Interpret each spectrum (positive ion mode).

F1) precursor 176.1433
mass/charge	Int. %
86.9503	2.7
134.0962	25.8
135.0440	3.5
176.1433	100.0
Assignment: The ion is C12H18N+. RT 268 s.
Peak assignments: m/z 134.0962 C9H12N+ loss of C3H6 | m/z 176.1433 precursor

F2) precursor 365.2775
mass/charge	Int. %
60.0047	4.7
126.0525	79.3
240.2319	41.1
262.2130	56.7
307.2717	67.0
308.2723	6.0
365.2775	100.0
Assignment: Lauramidopropyl betaine, CCCCCCCCCCCC(=O)NCCC[N+](C)(C)CC(=O)[O-] or a close isomer (C19H38N2O3, [M+Na]+). Class: Carboxylic acids and derivatives. RT 295 s.
Ranked candidates for C19H38N2O3 [M+Na]+: Lauramidopropyl betaine, CCCCCCCCCCCC(=O)NCCC[N+](C)(C)CC(=O)[O-] (94%) | something else (6%)
Peak assignments: m/z 126.0525 C4H9NNaO2+ | m/z 240.2319 C15H30NO+ | m/z 262.2130 C15H29NNaO+ | m/z 307.2717 C17H36N2NaO+ loss of C2H2O2 | m/z 365.2775 precursor

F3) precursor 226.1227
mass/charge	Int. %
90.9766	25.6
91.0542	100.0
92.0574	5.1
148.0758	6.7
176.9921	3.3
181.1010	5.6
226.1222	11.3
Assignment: The ion is C15H16NO+. RT 301 s.
Peak assignments: m/z 91.0542 C7H7+ | m/z 148.0758 C9H10NO+ loss of C6H6 | m/z 181.1010 C14H13+ loss of CH3NO | m/z 226.1222 precursor

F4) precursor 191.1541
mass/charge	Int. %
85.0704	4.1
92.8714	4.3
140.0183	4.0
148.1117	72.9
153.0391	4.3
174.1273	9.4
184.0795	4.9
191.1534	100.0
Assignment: Likely formula C12H18N2 ([M+H]+, ion C12H19N2+). RT 315 s.
Ranked candidates for C12H18N2 [M+H]+: 1-(2,3-dimethylphenyl)piperazine, Cc1cccc(N2CCNCC2)c1C (16%) | 1-(3,4-dimethylphenyl)piperazine, Cc1ccc(N2CCNCC2)cc1C (11%) | 1-(4-ethylphenyl)piperazine, CCc1ccc(N2CCNCC2)cc1 (6%) | something else (67%)
Peak assignments: m/z 148.1117 C10H14N+ loss of C2H5N | m/z 174.1273 C12H16N+ loss of NH3 | m/z 191.1534 precursor

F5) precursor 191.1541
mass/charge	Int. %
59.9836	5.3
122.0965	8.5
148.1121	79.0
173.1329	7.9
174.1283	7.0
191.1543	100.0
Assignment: Likely formula C12H18N2 ([M+H]+, ion C12H19N2+). RT 293 s.
Ranked candidates for C12H18N2 [M+H]+: 1-(2,3-dimethylphenyl)piperazine, Cc1cccc(N2CCNCC2)c1C (18%) | 1-(3,4-dimethylphenyl)piperazine, Cc1ccc(N2CCNCC2)cc1C (11%) | 1-(3,5-dimethylphenyl)piperazine, Cc1cc(C)cc(N2CCNCC2)c1 (10%) | something else (61%)
Peak assignments: m/z 122.0965 C8H12N+ loss of C4H7N | m/z 148.1121 C10H14N+ loss of C2H5N | m/z 174.1283 C12H16N+ loss of NH3 | m/z 191.1543 precursor

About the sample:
MS platform: Q Exactive
Study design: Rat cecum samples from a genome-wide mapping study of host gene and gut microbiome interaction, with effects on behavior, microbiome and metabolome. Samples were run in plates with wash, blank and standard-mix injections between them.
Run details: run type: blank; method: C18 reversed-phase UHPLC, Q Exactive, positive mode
Title: SEED - Rat Cecum
Keywords: SEED, CMI, rat, cecum
